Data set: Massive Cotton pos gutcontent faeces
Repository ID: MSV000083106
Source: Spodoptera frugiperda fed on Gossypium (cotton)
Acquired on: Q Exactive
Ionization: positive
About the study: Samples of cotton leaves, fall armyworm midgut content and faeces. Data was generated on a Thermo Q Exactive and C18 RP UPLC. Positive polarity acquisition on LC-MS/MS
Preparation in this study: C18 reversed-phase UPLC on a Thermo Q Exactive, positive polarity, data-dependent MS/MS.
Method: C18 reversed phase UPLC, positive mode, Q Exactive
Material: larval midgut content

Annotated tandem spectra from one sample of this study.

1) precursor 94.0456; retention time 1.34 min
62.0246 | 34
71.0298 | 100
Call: Not annotated.

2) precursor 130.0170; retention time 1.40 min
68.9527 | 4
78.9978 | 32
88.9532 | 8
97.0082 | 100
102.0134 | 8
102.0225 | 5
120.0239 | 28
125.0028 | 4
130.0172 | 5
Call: Not annotated.

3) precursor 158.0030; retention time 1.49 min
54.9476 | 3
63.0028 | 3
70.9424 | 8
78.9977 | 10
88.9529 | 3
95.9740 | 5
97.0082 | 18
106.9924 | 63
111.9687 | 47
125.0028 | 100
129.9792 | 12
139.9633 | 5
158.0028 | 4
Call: Unassigned.

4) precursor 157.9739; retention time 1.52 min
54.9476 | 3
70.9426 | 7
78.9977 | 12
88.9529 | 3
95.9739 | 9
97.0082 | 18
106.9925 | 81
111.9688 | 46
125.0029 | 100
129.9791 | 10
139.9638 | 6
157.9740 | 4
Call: No confident match or formula.

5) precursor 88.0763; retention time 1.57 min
56.9655 | 16
60.0451 | 69 <C2H6NO+ loss of C2H4>
70.0658 | 56 <C4H8N+ loss of H2O>
71.0134 | 13
71.0498 | 9 <C4H7O+ loss of NH3>
88.0763 | 100 <C4H10NO+ (precursor)>
Call: Likely formula C4H9NO ([M+H]+, ion C4H10NO+). Confidence 0.91.
Candidates for C4H9NO [M+H]+, with the chance of each: N-ethylacetamide, CCNC(C)=O: 0.43; 3-methylazetidin-2-ol, CC1CNC1O: 0.06; 1-methylazetidin-2-ol, CN1CCC1O: 0.06; 2-methylazetidin-2-ol, CC1(O)CCN1: 0.04; other: 0.41

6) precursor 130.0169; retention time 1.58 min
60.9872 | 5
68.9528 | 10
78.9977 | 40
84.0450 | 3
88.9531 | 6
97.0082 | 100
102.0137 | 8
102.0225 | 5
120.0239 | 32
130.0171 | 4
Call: No confident match or formula.

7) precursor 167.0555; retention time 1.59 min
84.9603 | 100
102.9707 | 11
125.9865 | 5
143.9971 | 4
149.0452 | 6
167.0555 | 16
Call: Unassigned.

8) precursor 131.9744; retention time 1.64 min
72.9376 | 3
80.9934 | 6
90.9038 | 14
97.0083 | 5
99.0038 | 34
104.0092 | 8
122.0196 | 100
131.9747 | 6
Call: Not annotated.

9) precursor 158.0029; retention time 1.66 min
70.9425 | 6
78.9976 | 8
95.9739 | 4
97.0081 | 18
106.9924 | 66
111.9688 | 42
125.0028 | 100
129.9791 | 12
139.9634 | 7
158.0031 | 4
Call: Not annotated.

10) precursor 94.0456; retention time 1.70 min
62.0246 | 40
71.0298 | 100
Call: No confident match or formula.

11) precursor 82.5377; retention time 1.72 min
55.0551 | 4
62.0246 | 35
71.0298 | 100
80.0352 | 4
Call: No confident match or formula.

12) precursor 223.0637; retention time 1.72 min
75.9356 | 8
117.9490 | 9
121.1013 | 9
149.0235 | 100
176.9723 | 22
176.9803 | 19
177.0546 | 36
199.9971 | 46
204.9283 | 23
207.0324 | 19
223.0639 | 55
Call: No confident match or formula.

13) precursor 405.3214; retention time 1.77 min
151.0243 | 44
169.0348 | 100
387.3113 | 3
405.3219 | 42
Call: Unknown.

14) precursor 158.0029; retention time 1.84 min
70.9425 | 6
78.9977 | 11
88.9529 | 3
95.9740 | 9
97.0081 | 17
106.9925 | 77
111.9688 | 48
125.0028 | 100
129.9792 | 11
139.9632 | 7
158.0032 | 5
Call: No annotation.

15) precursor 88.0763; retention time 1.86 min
51.0672 | 5
56.9656 | 15
60.0452 | 68 <C2H6NO+ loss of C2H4>
70.0658 | 51 <C4H8N+ loss of H2O>
71.0135 | 11
88.0763 | 100 <C4H10NO+ (precursor)>
Call: Likely formula C4H9NO ([M+H]+, ion C4H10NO+). Confidence 0.91.
Candidates for C4H9NO [M+H]+, with the chance of each: N-ethylacetamide, CCNC(C)=O: 0.43; 3-methylazetidin-2-ol, CC1CNC1O: 0.06; 1-methylazetidin-2-ol, CN1CCC1O: 0.06; 2-methylazetidin-2-ol, CC1(O)CCN1: 0.04; other: 0.41

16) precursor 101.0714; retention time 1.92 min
55.0549 | 28
57.0454 | 7 <C2H5N2+ loss of C2H4O>
59.0498 | 15 <C3H7O+ loss of CH2N2>
59.0611 | 100 <C2H7N2+ loss of C2H2O>
60.0452 | 6 <C2H6NO+ loss of C2H3N>
70.9829 | 7
83.0498 | 11
83.0611 | 19 <C4H7N2+ loss of H2O>
88.8657 | 6
89.0026 | 13
97.0082 | 7
98.0077 | 7
99.0036 | 7
101.0715 | 30 <C4H9N2O+ (precursor)>
Call: Likely formula C4H8N2O ([M+H]+, ion C4H9N2O+). Confidence 0.95.
Candidates for C4H8N2O [M+H]+, with the chance of each: N'-ethenylacetohydrazide, C=CNNC(C)=O: 0.11; other: 0.89

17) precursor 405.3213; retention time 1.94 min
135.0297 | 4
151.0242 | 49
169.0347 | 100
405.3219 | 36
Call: No confident match or formula.

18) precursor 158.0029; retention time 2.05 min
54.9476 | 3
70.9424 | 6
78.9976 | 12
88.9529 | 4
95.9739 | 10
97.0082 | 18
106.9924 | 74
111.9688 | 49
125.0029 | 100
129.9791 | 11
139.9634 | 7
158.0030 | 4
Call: No annotation.

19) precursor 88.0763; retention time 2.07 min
56.9655 | 24
60.0451 | 79 <C2H6NO+ loss of C2H4>
70.0658 | 56 <C4H8N+ loss of H2O>
71.0134 | 22
71.0498 | 10 <C4H7O+ loss of NH3>
88.0763 | 100 <C4H10NO+ (precursor)>
Call: Likely formula C4H9NO ([M+H]+, ion C4H10NO+). Confidence 0.91.
Candidates for C4H9NO [M+H]+, with the chance of each: N-ethylacetamide, CCNC(C)=O: 0.43; 3-methylazetidin-2-ol, CC1CNC1O: 0.06; 1-methylazetidin-2-ol, CN1CCC1O: 0.06; 2-methylazetidin-2-ol, CC1(O)CCN1: 0.04; other: 0.41

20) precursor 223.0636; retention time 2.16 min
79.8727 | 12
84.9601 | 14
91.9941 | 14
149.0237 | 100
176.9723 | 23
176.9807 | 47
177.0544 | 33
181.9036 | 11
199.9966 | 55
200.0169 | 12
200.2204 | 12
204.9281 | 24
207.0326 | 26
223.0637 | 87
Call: Unassigned.

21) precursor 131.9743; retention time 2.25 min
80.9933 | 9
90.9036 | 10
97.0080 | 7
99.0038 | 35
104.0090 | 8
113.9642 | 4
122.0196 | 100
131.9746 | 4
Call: No annotation.

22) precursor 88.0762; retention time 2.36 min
56.9654 | 15
57.0489 | 5
60.0451 | 61 <C2H6NO+ loss of C2H4>
70.0658 | 58 <C4H8N+ loss of H2O>
71.0134 | 20
71.0498 | 9 <C4H7O+ loss of NH3>
88.0763 | 100 <C4H10NO+ (precursor)>
Call: Likely formula C4H9NO ([M+H]+, ion C4H10NO+). Confidence 0.91.
Candidates for C4H9NO [M+H]+, with the chance of each: N-ethylacetamide, CCNC(C)=O: 0.43; 3-methylazetidin-2-ol, CC1CNC1O: 0.06; 1-methylazetidin-2-ol, CN1CCC1O: 0.06; 2-methylazetidin-2-ol, CC1(O)CCN1: 0.04; other: 0.41

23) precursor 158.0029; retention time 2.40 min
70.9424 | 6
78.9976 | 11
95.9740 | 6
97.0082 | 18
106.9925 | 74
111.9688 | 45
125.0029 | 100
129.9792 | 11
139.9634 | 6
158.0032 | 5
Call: No annotation.

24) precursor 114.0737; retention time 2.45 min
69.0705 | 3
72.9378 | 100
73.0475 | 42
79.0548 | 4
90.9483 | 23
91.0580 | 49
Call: Not annotated.

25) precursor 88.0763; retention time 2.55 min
53.0394 | 10 <C4H5+ loss of H2O + NH3>
56.9656 | 25
60.0451 | 53 <C2H6NO+ loss of C2H4>
70.0658 | 64 <C4H8N+ loss of H2O>
71.0134 | 16
71.0498 | 10 <C4H7O+ loss of NH3>
79.0184 | 6
88.0763 | 100 <C4H10NO+ (precursor)>
Call: Likely formula C4H9NO ([M+H]+, ion C4H10NO+). Confidence 0.91.
Candidates for C4H9NO [M+H]+, with the chance of each: N-ethylacetamide, CCNC(C)=O: 0.43; 3-methylazetidin-2-ol, CC1CNC1O: 0.06; 1-methylazetidin-2-ol, CN1CCC1O: 0.06; 2-methylazetidin-2-ol, CC1(O)CCN1: 0.04; other: 0.41

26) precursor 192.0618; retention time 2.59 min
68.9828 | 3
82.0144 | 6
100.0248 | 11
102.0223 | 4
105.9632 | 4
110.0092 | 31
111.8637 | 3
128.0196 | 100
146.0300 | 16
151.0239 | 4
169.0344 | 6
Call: Unknown.

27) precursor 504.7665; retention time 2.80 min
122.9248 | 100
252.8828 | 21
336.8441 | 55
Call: Unassigned.

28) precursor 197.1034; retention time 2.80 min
95.0609 | 63 <C5H7N2+ loss of C3H6N2O2>
110.0091 | 3
110.0717 | 100 <C5H8N3+ loss of C3H5NO2>
112.0873 | 4
128.0195 | 9
136.0871 | 5 <C7H10N3+ loss of CH3NO2>
152.0820 | 64 <C7H10N3O+ loss of CH3NO>
156.0768 | 4 <C6H10N3O2+ loss of C2H3N>
179.0929 | 22 <C8H11N4O+ loss of H2O>
180.0768 | 31 <C8H10N3O2+ loss of NH3>
197.1034 | 13 <C8H13N4O2+ (precursor)>
Call: Likely formula C8H12N4O2 ([M+H]+, ion C8H13N4O2+). Likely class: Carboxylic acids and derivatives. Confidence 0.76.
Candidates for C8H12N4O2 [M+H]+, with the chance of each: N-acetyl-2-amino-3-(1H-imidazol-5-yl)propanamide, CC(=O)NC(=O)C(N)Cc1cnc[nH]1: 0.30; 2-acetamido-3-(1H-imidazol-5-yl)propanamide, CC(=O)NC(Cc1cnc[nH]1)C(N)=O: 0.30; CC(=N)NC(Cc1cnc[nH]1)C(=O)O (in silico): 0.03; other: 0.37

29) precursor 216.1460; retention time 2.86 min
60.0562 | 6
70.0658 | 5 <C4H8N+ loss of C4H10N4O2>
72.0815 | 23 <C4H10N+ loss of C4H8N4O2>
97.0763 | 9 <C5H9N2+ loss of C3H9N3O2>
113.1078 | 100 <C6H13N2+ loss of C2H5N3O2>
114.1030 | 83 <C5H12N3+ loss of C3H6N2O2>
139.0867 | 10 <C7H11N2O+ loss of CH7N3O>
155.1293 | 7 <C7H15N4+ loss of CH3NO2>
157.0970 | 7 <C7H13N2O2+ loss of CH5N3>
172.1555 | 17 <C7H18N5+ loss of CO2>
181.1085 | 29 <C8H13N4O+ loss of H2O + NH3>
198.1352 | 53 <C8H16N5O+ loss of H2O>
199.1184 | 8
216.1456 | 13 <C8H18N5O2+ (precursor)>
Call: Likely formula C8H17N5O2 ([M+H]+, ion C8H18N5O2+). Confidence 0.93.

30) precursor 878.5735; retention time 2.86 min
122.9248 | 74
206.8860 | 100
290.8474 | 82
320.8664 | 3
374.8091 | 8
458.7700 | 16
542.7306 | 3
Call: Unknown.

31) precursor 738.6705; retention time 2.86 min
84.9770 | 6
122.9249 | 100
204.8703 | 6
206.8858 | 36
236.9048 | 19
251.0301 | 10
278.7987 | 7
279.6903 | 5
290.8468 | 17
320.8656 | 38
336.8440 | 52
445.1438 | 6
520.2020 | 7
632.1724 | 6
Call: Not annotated.

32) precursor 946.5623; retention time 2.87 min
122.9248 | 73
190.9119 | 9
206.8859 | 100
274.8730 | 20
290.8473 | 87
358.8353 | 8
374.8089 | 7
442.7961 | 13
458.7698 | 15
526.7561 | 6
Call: Not annotated.

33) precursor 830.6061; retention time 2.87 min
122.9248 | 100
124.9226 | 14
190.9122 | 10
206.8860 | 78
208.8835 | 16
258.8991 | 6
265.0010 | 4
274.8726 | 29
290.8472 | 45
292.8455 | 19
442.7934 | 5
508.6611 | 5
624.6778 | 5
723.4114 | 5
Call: Unknown.
